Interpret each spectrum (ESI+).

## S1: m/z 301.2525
67.0550|65 = C5H7+
81.0342|44 = C5H5O+
81.0705|90 = C6H9+
95.0861|95 = C7H11+
109.1016|45 = C8H13+
119.0860|18 = C9H11+
121.1015|22 = C9H13+
123.1171|33 = C9H15+
283.2416|20 = C21H31+ (H2O lost)
301.2523|100 = C21H33O+ (precursor)
Assignment: Ion formula C21H33O+; adduct and structure open. It comes off at 4.9 min.

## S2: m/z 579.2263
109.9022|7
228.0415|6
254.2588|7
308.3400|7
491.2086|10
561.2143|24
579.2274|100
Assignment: Not annotated. It comes off at 4.9 min.

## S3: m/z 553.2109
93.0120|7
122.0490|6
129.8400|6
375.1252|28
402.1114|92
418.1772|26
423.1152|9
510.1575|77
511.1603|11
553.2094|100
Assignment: No confident match or formula. It comes off at 5.0 min.

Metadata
Species: Homo sapiens
MS platform: Q Exactive
Run details: clinical group: rheumatoid arthritis; treatment: anti-inflammatory diet; method: C18 reverse phase, ESI positive, Q Exactive; time: visit T2; extract: methanol-water (1:1); material: feces
Title: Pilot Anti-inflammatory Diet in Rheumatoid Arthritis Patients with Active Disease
Tags: rheumatoid arthritis, diet
